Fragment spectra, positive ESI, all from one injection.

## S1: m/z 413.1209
178.185 37
185.042 105 C6H10NaO5+
251.068 126 C14H12NaO3+ (loss of C6H10O5)
275.308 41
315.364 38
336.410 83
413.121 999 precursor
Call: Composition C20H22NaO8+; not identified further. RT = 5.9 min.
Possible structures for C20H22O8 [M+Na]+ (probability): COC(=O)c1ccc(-c2ccc(OC3OC(CO)C(O)C(O)C3O)cc2)cc1: 11%; COC(=O)c1cccc(-c2ccccc2OC2OC(CO)C(O)C(O)C2O)c1: 5%; O=C(c1ccccc1)c1ccc(OC2OC(CO)C(O)C(O)C2O)c(CO)c1: 5%; O=C(Cc1ccccc1)c1ccc(OC2OC(CO)C(O)C(O)C2O)cc1O: 4%; none of these: 75%

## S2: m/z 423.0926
77.000 35
261.039 59 C13H9O6+ (loss of C6H10O5)
273.039 999 C14H9O6+ (loss of C5H10O5)
274.098 37
285.039 95 C15H9O6+ (loss of C4H10O5)
299.054 62
303.050 899 C15H11O7+ (loss of C4H8O4)
313.071 82 C17H13O6+ (loss of C2H6O5)
327.050 671 C17H11O7+ (loss of C2H8O4)
339.049 226
341.068 46
351.049 198
352.204 34
357.060 237 C18H13O8+ (loss of CH6O3)
369.060 367 C19H13O8+ (loss of 3 H2O)
387.071 337 C19H15O9+ (loss of 2 H2O)
405.081 214 C19H17O10+ (loss of H2O)
423.092 183 precursor
Call: Putatively Mangiferin (C19H18O11, [M+H]+): O=c1c2cc(O)c(O)cc2oc2cc(O)c(C3OC(CO)C(O)C(O)C3O)c(O)c12. Belongs to Benzopyrans. RT = 5.7 min

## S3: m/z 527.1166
110.993 32 CH3O6+
135.827 32
227.053 70 C8H12NaO6+
271.042 170 C9H12NaO8+
279.063 198 C15H12NaO4+
303.051 42
351.310 45
441.115 58 C21H22NaO9+ (loss of C3H2O3)
446.288 45
483.127 320 C23H24NaO10+ (loss of CO2)
527.116 999 precursor
Call: Likely formula C24H24O12 ([M+Na]+, ion C24H24NaO12+). RT = 5.8 min.
Possible structures for C24H24O12 [M+Na]+ (probability): O=C(O)CC(=O)OCC1OC(Oc2cc(O)c3c(c2)OC(c2ccccc2)CC3=O)C(O)C(O)C1O (in silico): 11%; O=C(O)CC(=O)OCC1OC(Oc2ccc3c(c2)OCC(c2ccc(O)cc2)C3=O)C(O)C(O)C1O: 7%; O=C(O)CC(=O)OCC1OC(Oc2ccc(C3CC(=O)c4ccc(O)cc4O3)cc2)C(O)C(O)C1O: 6%; O=C(O)CC(=O)OCC1OC(Oc2ccc3c(c2)OC(c2ccc(O)cc2)CC3=O)C(O)C(O)C1O (in silico): 3%; none of these: 73%

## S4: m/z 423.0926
62.895 32
261.040 73 C13H9O6+ (loss of C6H10O5)
273.039 999 C14H9O6+ (loss of C5H10O5)
283.182 48
285.038 72
299.053 68
303.049 920
313.069 48
327.050 706 C17H11O7+ (loss of C2H8O4)
336.335 108
339.049 196
341.063 63
351.051 193 C19H11O7+ (loss of H8O4)
357.060 265 C18H13O8+ (loss of CH6O3)
369.059 347
387.071 333 C19H15O9+ (loss of 2 H2O)
405.082 204 C19H17O10+ (loss of H2O)
423.091 132 precursor
Call: Mangiferin, C19H18O11, [M+H]+, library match (level 2). SMILES c12cc(O)c(O)cc1oc1cc(O)c(C3OC(CO)C(O)C(O)C3O)c(O)c1c2=O Stereochemistry is not determined. Class: Organoheterocyclic compounds / Benzopyrans. RT = 5.8 min

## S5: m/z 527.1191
85.029 32
103.040 47 C4H7O3+
105.034 787 C7H5O+
207.066 28
261.040 38
273.039 215 C14H9O6+
285.008 27
285.039 422 C15H9O6+
303.050 999 C15H11O7+
323.055 24
327.050 362 C17H11O7+
351.050 186 C19H11O7+ (loss of C7H12O5)
369.060 199 C19H13O8+ (loss of C7H10O4)
387.071 30
491.095 64
509.109 55 C26H21O11+ (loss of H2O)
527.118 164 precursor
Call: Composition C26H23O12+; not identified further. Likely class: Benzopyrans. RT = 5.7 min

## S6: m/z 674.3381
71.050 415 C4H7O+
83.050 93 C5H7O+
85.029 947 C4H5O2+
111.045 87 C6H7O2+
127.039 56 C6H7O3+
129.055 697 C6H9O3+
147.065 396 C6H11O4+
159.066 104 C7H11O4+
164.093 102 C6H14NO4+
241.195 99 C18H25+
267.173 57
269.190 84 C19H25O+
285.185 999 C19H25O2+
285.215 74
287.202 129
313.179 327 C20H25O3+
331.190 989 C20H27O4+
349.201 416 C20H29O5+
Call: Likely formula C32H48O14 ([M+NH4]+, ion C32H52NO14+). RT = 5.8 min

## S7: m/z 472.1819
69.034 49 C4H5O+
81.034 35
85.029 558 C4H5O2+
87.008 100 C3H3O3+
97.029 286 C5H5O2+
99.044 84 C5H7O2+
105.019 593 C3H5O4+
109.029 145 C6H5O2+
123.044 34
127.039 999 C6H7O3+
145.049 706 C6H9O4+
147.029 54 C5H7O5+
159.029 220 C6H7O5+
189.039 36
189.092 61 C12H13O2+
213.040 44 C9H9O6+
231.050 326 C9H11O7+
249.060 54 C9H13O8+
Call: Likely formula C21H26O11 ([M+NH4]+, ion C21H30NO11+). RT = 5.7 min

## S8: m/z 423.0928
81.921 47
261.040 79 C13H9O6+ (loss of C6H10O5)
273.010 58
273.039 999 C14H9O6+ (loss of C5H10O5)
285.039 113 C15H9O6+ (loss of C4H10O5)
299.055 145 C16H11O6+ (loss of C3H8O5)
303.050 997 C15H11O7+ (loss of C4H8O4)
313.073 70
327.049 790 C17H11O7+ (loss of C2H8O4)
339.050 214 C18H11O7+ (loss of CH8O4)
339.403 38
341.063 40
351.049 184 C19H11O7+ (loss of H8O4)
357.060 261 C18H13O8+ (loss of CH6O3)
369.060 307 C19H13O8+ (loss of 3 H2O)
387.071 420 C19H15O9+ (loss of 2 H2O)
405.081 200 C19H17O10+ (loss of H2O)
423.090 160 precursor
Call: C19H18O11, seen as [M+H]+. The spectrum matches Mangiferin, O=c1c2cc(O)c(O)cc2oc2cc(O)c(C3OC(CO)C(O)C(O)C3O)c(O)c12 (MSI level 2). Class: Organoheterocyclic compounds > Benzopyrans. RT = 5.6 min

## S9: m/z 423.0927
82.876 45
192.007 51
261.040 67 C13H9O6+ (loss of C6H10O5)
273.039 999 C14H9O6+ (loss of C5H10O5)
285.039 158
299.054 75
303.050 937 C15H11O7+ (loss of C4H8O4)
313.072 90 C17H13O6+ (loss of C2H6O5)
327.050 803 C17H11O7+ (loss of C2H8O4)
336.409 109
339.051 164 C18H11O7+ (loss of CH8O4)
341.067 79 C18H13O7+ (loss of CH6O4)
351.050 183 C19H11O7+ (loss of H8O4)
357.061 288 C18H13O8+ (loss of CH6O3)
369.060 321 C19H13O8+ (loss of 3 H2O)
387.071 360 C19H15O9+ (loss of 2 H2O)
405.081 240
423.091 141 precursor
Call: Mangiferin, C19H18O11, [M+H]+, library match (level 2). SMILES O=c1c2cc(O)c(O)cc2oc2cc(O)c(C3OC(CO)C(O)C(O)C3O)c(O)c12. (Organoheterocyclic compounds / Benzopyrans). RT = 5.8 min

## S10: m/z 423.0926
134.120 41
261.039 85 C13H9O6+ (loss of C6H10O5)
273.039 929 C14H9O6+ (loss of C5H10O5)
285.039 87 C15H9O6+ (loss of C4H10O5)
299.054 97
303.050 999 C15H11O7+ (loss of C4H8O4)
308.920 42
313.073 56
327.050 705 C17H11O7+ (loss of C2H8O4)
336.396 99
339.050 174 C18H11O7+ (loss of CH8O4)
341.068 89
351.049 171 C19H11O7+ (loss of H8O4)
357.061 227 C18H13O8+ (loss of CH6O3)
369.060 331 C19H13O8+ (loss of 3 H2O)
387.071 403 C19H15O9+ (loss of 2 H2O)
405.082 231 C19H17O10+ (loss of H2O)
423.094 190 precursor
Call: C19H18O11, seen as [M+H]+. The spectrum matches Mangiferin, C1(O)C(O)C(CO)OC(c2c(O)cc3oc4cc(O)c(O)cc4c(=O)c3c2O)C1O (MSI level 2). (Organoheterocyclic compounds > Benzopyrans). RT = 5.7 min

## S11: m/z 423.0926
261.039 78 C13H9O6+ (loss of C6H10O5)
273.039 999 C14H9O6+ (loss of C5H10O5)
285.039 96 C15H9O6+ (loss of C4H10O5)
299.056 100 C16H11O6+ (loss of C3H8O5)
303.050 912 C15H11O7+ (loss of C4H8O4)
312.303 37
313.071 86 C17H13O6+ (loss of C2H6O5)
327.050 740 C17H11O7+ (loss of C2H8O4)
339.049 235
341.067 115 C18H13O7+ (loss of CH6O4)
351.049 181 C19H11O7+ (loss of H8O4)
357.060 240 C18H13O8+ (loss of CH6O3)
369.016 55
369.060 367
387.071 356 C19H15O9+ (loss of 2 H2O)
404.379 38
405.081 143
423.096 168 precursor
Call: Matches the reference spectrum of Mangiferin. Formula C19H18O11, ion [M+H]+, structure C1(CO)OC(c2c(O)cc3oc4cc(O)c(O)cc4c(=O)c3c2O)C(O)C(O)C1O. Regioisomers cannot be ruled out by MS2. (Organoheterocyclic compounds / Benzopyrans). RT = 5.7 min

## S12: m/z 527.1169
73.045 34
73.932 30
82.880 49
104.982 34 C2HO5+
105.034 50 C7H5O+
149.091 40
185.178 36
185.231 37
227.053 143 C8H12NaO6+
271.043 197 C9H12NaO8+
279.063 231 C15H12NaO4+
336.411 84
379.061 52
441.116 83 C21H22NaO9+ (loss of C3H2O3)
483.127 305 C23H24NaO10+ (loss of CO2)
527.115 999 precursor
Call: Likely formula C24H24O12 ([M+Na]+, ion C24H24NaO12+). RT = 5.8 min.
Possible structures for C24H24O12 [M+Na]+ (probability): O=C(O)CC(=O)OCC1OC(Oc2cc(O)c3c(c2)OC(c2ccccc2)CC3=O)C(O)C(O)C1O (in silico): 11%; O=C(O)CC(=O)OCC1OC(Oc2ccc3c(c2)OCC(c2ccc(O)cc2)C3=O)C(O)C(O)C1O: 7%; O=C(O)CC(=O)OCC1OC(Oc2ccc(C3CC(=O)c4ccc(O)cc4O3)cc2)C(O)C(O)C1O: 6%; O=C(O)CC(=O)OCC1OC(Oc2ccc3c(c2)OC(c2ccc(O)cc2)CC3=O)C(O)C(O)C1O (in silico): 3%; none of these: 73%

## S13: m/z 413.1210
100.974 10
185.042 139 C6H10NaO5+
220.235 11
234.934 10
251.068 111 C14H12NaO3+ (loss of C6H10O5)
342.953 10
413.120 999 precursor
Call: Composition C20H22NaO8+; not identified further. RT = 5.9 min.
Possible structures for C20H22O8 [M+Na]+ (probability): COC(=O)c1ccc(-c2ccc(OC3OC(CO)C(O)C(O)C3O)cc2)cc1: 17%; O=C(c1ccccc1)c1ccc(OC2OC(CO)C(O)C(O)C2O)c(CO)c1: 9%; COC(=O)c1cccc(-c2ccccc2OC2OC(CO)C(O)C(O)C2O)c1: 8%; none of these: 66%

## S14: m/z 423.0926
261.038 66
273.039 999 C14H9O6+ (loss of C5H10O5)
285.038 99
299.055 81 C16H11O6+ (loss of C3H8O5)
303.050 996 C15H11O7+ (loss of C4H8O4)
313.068 67
327.049 636
333.693 44
336.399 89
339.050 146 C18H11O7+ (loss of CH8O4)
341.065 62 C18H13O7+ (loss of CH6O4)
347.955 47
351.050 157 C19H11O7+ (loss of H8O4)
357.061 217 C18H13O8+ (loss of CH6O3)
369.062 347 C19H13O8+ (loss of 3 H2O)
387.071 359 C19H15O9+ (loss of 2 H2O)
405.082 140 C19H17O10+ (loss of H2O)
423.092 170 precursor
Call: [M+H]+ of Mangiferin (C19H18O11); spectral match. O=c1c2cc(O)c(O)cc2oc2cc(O)c(C3OC(CO)C(O)C(O)C3O)c(O)c12 Stereochemistry is not determined. (Organoheterocyclic compounds / Benzopyrans). RT = 5.8 min

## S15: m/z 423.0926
158.182 44
261.039 52 C13H9O6+ (loss of C6H10O5)
273.039 999 C14H9O6+ (loss of C5H10O5)
285.039 109 C15H9O6+ (loss of C4H10O5)
299.054 97
303.050 908 C15H11O7+ (loss of C4H8O4)
313.070 54 C17H13O6+ (loss of C2H6O5)
323.057 45
327.049 697
336.401 106
339.051 198 C18H11O7+ (loss of CH8O4)
341.067 62
351.049 144
357.061 232 C18H13O8+ (loss of CH6O3)
369.059 375
387.070 316
405.082 197 C19H17O10+ (loss of H2O)
423.091 114 precursor
Call: [M+H]+ of Mangiferin (C19H18O11); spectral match. O=c1c2cc(O)c(O)cc2oc2cc(O)c(C3OC(CO)C(O)C(O)C3O)c(O)c12 Regioisomers cannot be ruled out by MS2. (Benzopyrans). RT = 5.8 min

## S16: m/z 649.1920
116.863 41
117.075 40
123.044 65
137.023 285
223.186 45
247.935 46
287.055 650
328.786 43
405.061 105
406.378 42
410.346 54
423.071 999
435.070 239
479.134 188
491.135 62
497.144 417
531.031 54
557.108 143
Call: No confident match or formula. RT = 5.6 min

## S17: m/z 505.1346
85.029 221 C4H5O2+
97.029 96 C5H5O2+
99.045 52 C5H7O2+
105.019 105 C3H5O4+
109.029 82 C6H5O2+
127.039 204 C6H7O3+
131.049 49 C9H7O+
145.050 93 C6H9O4+
159.029 131 C6H7O5+
195.029 173 C9H7O5+
231.050 41 C9H11O7+
257.081 999 C15H13O4+
261.040 90 C13H9O6+
269.080 41 C16H13O4+
281.081 135 C17H13O4+
299.091 192
323.091 105
365.101 136
Call: Likely formula C24H24O12 ([M+H]+, ion C24H25O12+). Likely class: Flavonoids. RT = 5.8 min.
Possible structures for C24H24O12 [M+H]+ (probability): O=C(O)CC(=O)OCC1OC(Oc2cc(O)c3c(c2)OC(c2ccccc2)CC3=O)C(O)C(O)C1O (in silico): 18%; O=C(O)CC(=O)OCC1OC(Oc2cc(O)cc3c2C(=O)CC(c2ccccc2)O3)C(O)C(O)C1O (in silico): 3%; none of these: 79%

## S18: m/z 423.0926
87.893 32
207.067 34
261.039 83
273.039 999 C14H9O6+ (loss of C5H10O5)
273.067 71
285.040 95 C15H9O6+ (loss of C4H10O5)
299.056 71 C16H11O6+ (loss of C3H8O5)
303.050 916 C15H11O7+ (loss of C4H8O4)
313.071 95 C17H13O6+ (loss of C2H6O5)
327.050 693 C17H11O7+ (loss of C2H8O4)
339.049 259 C18H11O7+ (loss of CH8O4)
351.050 204 C19H11O7+ (loss of H8O4)
357.061 260 C18H13O8+ (loss of CH6O3)
369.060 365 C19H13O8+ (loss of 3 H2O)
387.071 383 C19H15O9+ (loss of 2 H2O)
405.082 208 C19H17O10+ (loss of H2O)
423.093 173 precursor
Call: Neutral formula C19H18O11 ([M+H]+); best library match Mangiferin, SMILES OC1C(c2c(O)cc3oc4cc(O)c(O)cc4c(=O)c3c2O)OC(CO)C(O)C1O. Class: Benzopyrans. RT = 5.7 min

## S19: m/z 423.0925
100.850 37
261.041 63
273.039 999 C14H9O6+ (loss of C5H10O5)
285.040 70 C15H9O6+ (loss of C4H10O5)
299.057 103
303.050 896 C15H11O7+ (loss of C4H8O4)
309.075 40
313.072 79
327.050 601 C17H11O7+ (loss of C2H8O4)
336.174 39
339.051 205 C18H11O7+ (loss of CH8O4)
341.065 62 C18H13O7+ (loss of CH6O4)
351.050 214 C19H11O7+ (loss of H8O4)
357.061 200 C18H13O8+ (loss of CH6O3)
369.060 323
387.071 376 C19H15O9+ (loss of 2 H2O)
405.080 184
423.093 191 precursor
Call: C19H18O11, seen as [M+H]+. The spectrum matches Mangiferin, O=c1c2cc(O)c(O)cc2oc2cc(O)c(C3OC(CO)C(O)C(O)C3O)c(O)c12 (MSI level 2). (Benzopyrans). RT = 5.8 min

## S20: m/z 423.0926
219.038 35
261.040 48 C13H9O6+ (loss of C6H10O5)
273.039 992 C14H9O6+ (loss of C5H10O5)
285.040 99 C15H9O6+ (loss of C4H10O5)
299.055 78 C16H11O6+ (loss of C3H8O5)
303.049 999 C15H11O7+ (loss of C4H8O4)
313.071 76 C17H13O6+ (loss of C2H6O5)
313.859 43
327.050 666 C17H11O7+ (loss of C2H8O4)
327.085 59
336.398 92
339.051 191 C18H11O7+ (loss of CH8O4)
351.048 168
357.060 221 C18H13O8+ (loss of CH6O3)
369.061 341 C19H13O8+ (loss of 3 H2O)
387.071 394 C19H15O9+ (loss of 2 H2O)
405.084 155
423.093 133 precursor
Call: Mangiferin, C19H18O11, [M+H]+, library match (level 2). SMILES O=c1c2cc(O)c(O)cc2oc2cc(O)c(C3OC(CO)C(O)C(O)C3O)c(O)c12 Regioisomers cannot be ruled out by MS2. Belongs to Organoheterocyclic compounds / Benzopyrans. RT = 5.7 min

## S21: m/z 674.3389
71.050 447 C4H7O+
75.045 65 C3H7O2+
83.050 71 C5H7O+
85.029 899 C4H5O2+
111.045 98 C6H7O2+
127.039 60 C6H7O3+
129.055 625 C6H9O3+
147.065 330 C6H11O4+
164.092 68 C6H14NO4+
241.195 96 C18H25+
257.153 66 C17H21O2+
269.190 83 C19H25O+
285.185 931 C19H25O2+
287.201 134 C19H27O2+
295.169 76 C20H23O2+
313.180 271 C20H25O3+
331.190 999 C20H27O4+
349.201 384 C20H29O5+
Call: Likely formula C32H48O14 ([M+NH4]+, ion C32H52NO14+). RT = 5.7 min

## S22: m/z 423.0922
68.953 33
144.056 42
261.040 59 C13H9O6+ (loss of C6H10O5)
273.039 966 C14H9O6+ (loss of C5H10O5)
285.039 77 C15H9O6+ (loss of C4H10O5)
299.054 105 C16H11O6+ (loss of C3H8O5)
301.031 60
303.050 999 C15H11O7+ (loss of C4H8O4)
313.070 86 C17H13O6+ (loss of C2H6O5)
327.050 692 C17H11O7+ (loss of C2H8O4)
336.386 47
339.051 199 C18H11O7+ (loss of CH8O4)
351.051 199 C19H11O7+ (loss of H8O4)
357.061 224 C18H13O8+ (loss of CH6O3)
369.061 310 C19H13O8+ (loss of 3 H2O)
387.070 378
405.080 182
423.093 178 precursor
Call: Level 2: Mangiferin | C19H18O11 | [M+H]+ | O=c1c2cc(O)c(O)cc2oc2cc(O)c(C3OC(CO)C(O)C(O)C3O)c(O)c12. (Organoheterocyclic compounds > Benzopyrans). RT = 5.7 min

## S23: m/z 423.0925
261.040 58 C13H9O6+ (loss of C6H10O5)
273.039 999 C14H9O6+ (loss of C5H10O5)
273.067 70
285.039 105
299.054 102
303.049 914
313.070 65
327.049 633 C17H11O7+ (loss of C2H8O4)
336.376 66
336.414 109
339.051 198 C18H11O7+ (loss of CH8O4)
341.065 49
351.049 232
357.060 333
369.060 309 C19H13O8+ (loss of 3 H2O)
387.071 346 C19H15O9+ (loss of 2 H2O)
405.082 154 C19H17O10+ (loss of H2O)
423.092 152 precursor
Call: Putatively Mangiferin (C19H18O11, [M+H]+): O=c1c2cc(O)c(O)cc2oc2cc(O)c(C3OC(CO)C(O)C(O)C3O)c(O)c12 Regioisomers cannot be ruled out by MS2. (Benzopyrans). RT = 5.7 min

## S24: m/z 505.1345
85.029 246 C4H5O2+
87.008 73 C3H3O3+
97.029 70 C5H5O2+
105.018 112 C3H5O4+
109.029 95 C6H5O2+
127.039 239 C6H7O3+
145.050 96 C6H9O4+
159.029 133 C6H7O5+
195.028 122
243.030 52 C13H7O5+
257.081 999 C15H13O4+
261.039 104 C13H9O6+
281.081 166 C17H13O4+
299.092 193 C17H15O5+
323.092 161 C19H15O5+ (loss of C5H10O7)
336.397 83
347.091 68 C21H15O5+ (loss of C3H10O7)
365.102 235 C21H17O6+ (loss of C3H8O6)
Call: Likely formula C24H24O12 ([M+H]+, ion C24H25O12+). Likely class: Flavonoids. RT = 5.8 min.
Possible structures for C24H24O12 [M+H]+ (probability): O=C(O)CC(=O)OCC1OC(Oc2cc(O)c3c(c2)OC(c2ccccc2)CC3=O)C(O)C(O)C1O (in silico): 18%; O=C(O)CC(=O)OCC1OC(Oc2cc(O)cc3c2C(=O)CC(c2ccccc2)O3)C(O)C(O)C1O (in silico): 3%; none of these: 79%

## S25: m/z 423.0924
131.851 45
261.040 103 C13H9O6+ (loss of C6H10O5)
263.247 46
273.039 999 C14H9O6+ (loss of C5H10O5)
285.040 57 C15H9O6+ (loss of C4H10O5)
299.055 98 C16H11O6+ (loss of C3H8O5)
303.050 968 C15H11O7+ (loss of C4H8O4)
303.084 72
313.071 80 C17H13O6+ (loss of C2H6O5)
327.050 765 C17H11O7+ (loss of C2H8O4)
339.050 181 C18H11O7+ (loss of CH8O4)
341.067 59 C18H13O7+ (loss of CH6O4)
351.049 139 C19H11O7+ (loss of H8O4)
357.060 318 C18H13O8+ (loss of CH6O3)
369.061 320 C19H13O8+ (loss of 3 H2O)
387.071 374 C19H15O9+ (loss of 2 H2O)
405.080 171
423.092 164 precursor
Call: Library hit: Mangiferin; C19H18O11; [M+H]+; O=c1c2cc(O)c(O)cc2oc2cc(O)c(C3OC(CO)C(O)C(O)C3O)c(O)c12. (Organoheterocyclic compounds > Benzopyrans). RT = 5.9 min

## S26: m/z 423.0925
261.040 80 C13H9O6+ (loss of C6H10O5)
273.039 934 C14H9O6+ (loss of C5H10O5)
273.067 62
285.040 108 C15H9O6+ (loss of C4H10O5)
299.057 134
303.050 999 C15H11O7+ (loss of C4H8O4)
313.072 89 C17H13O6+ (loss of C2H6O5)
327.050 701 C17H11O7+ (loss of C2H8O4)
327.085 70
336.384 79
339.050 200 C18H11O7+ (loss of CH8O4)
341.067 65
351.051 157 C19H11O7+ (loss of H8O4)
357.061 259 C18H13O8+ (loss of CH6O3)
369.060 376 C19H13O8+ (loss of 3 H2O)
387.070 257
405.082 222 C19H17O10+ (loss of H2O)
423.093 148 precursor
Call: Mangiferin, C19H18O11, [M+H]+, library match (level 2). SMILES O=c1c2cc(O)c(O)cc2oc2cc(O)c(C3OC(CO)C(O)C(O)C3O)c(O)c12. (Organoheterocyclic compounds / Benzopyrans). RT = 5.8 min

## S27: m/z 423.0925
261.040 76 C13H9O6+ (loss of C6H10O5)
273.039 999 C14H9O6+ (loss of C5H10O5)
285.039 109 C15H9O6+ (loss of C4H10O5)
299.055 124 C16H11O6+ (loss of C3H8O5)
303.050 941 C15H11O7+ (loss of C4H8O4)
308.940 50
313.069 49
327.050 677 C17H11O7+ (loss of C2H8O4)
330.666 44
336.393 80
339.050 151 C18H11O7+ (loss of CH8O4)
341.065 71 C18H13O7+ (loss of CH6O4)
351.051 155 C19H11O7+ (loss of H8O4)
357.060 251
369.060 362 C19H13O8+ (loss of 3 H2O)
387.070 413
405.082 194 C19H17O10+ (loss of H2O)
423.093 176 precursor
Call: Level 2: Mangiferin | C19H18O11 | [M+H]+ | O=c1c2cc(O)c(O)cc2oc2cc(O)c(C3OC(CO)C(O)C(O)C3O)c(O)c12. Class: Organoheterocyclic compounds / Benzopyrans. RT = 5.8 min

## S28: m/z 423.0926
72.094 29
211.184 41
243.053 33
261.038 38
273.039 999 C14H9O6+ (loss of C5H10O5)
285.041 118 C15H9O6+ (loss of C4H10O5)
299.055 85 C16H11O6+ (loss of C3H8O5)
303.050 922 C15H11O7+ (loss of C4H8O4)
303.084 66
313.072 105 C17H13O6+ (loss of C2H6O5)
327.049 670 C17H11O7+ (loss of C2H8O4)
339.050 208 C18H11O7+ (loss of CH8O4)
351.050 201 C19H11O7+ (loss of H8O4)
357.061 204 C18H13O8+ (loss of CH6O3)
369.060 321 C19H13O8+ (loss of 3 H2O)
387.071 334 C19H15O9+ (loss of 2 H2O)
405.082 165 C19H17O10+ (loss of H2O)
423.091 144 precursor
Call: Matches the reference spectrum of Mangiferin. Formula C19H18O11, ion [M+H]+, structure O=c1c2cc(O)c(O)cc2oc2cc(O)c(C3OC(CO)C(O)C(O)C3O)c(O)c12. Class: Organoheterocyclic compounds > Benzopyrans. RT = 5.8 min

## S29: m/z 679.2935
177.863 28
314.964 29
331.099 42
349.110 300 C12H22NaO10+
412.070 28
533.237 35
606.987 33
617.291 71
633.387 32
635.303 999 C31H48NaO12+ (loss of CO2)
679.292 215 precursor
Call: Likely formula C32H48O14 ([M+Na]+, ion C32H48NaO14+). RT = 5.7 min

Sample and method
Source: Cola nitida
MS platform: Orbitrap Fusion
Setting: botanical garden, adult live plants
Material: leaf
Study: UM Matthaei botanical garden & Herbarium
Tags: Plant peptides
Repository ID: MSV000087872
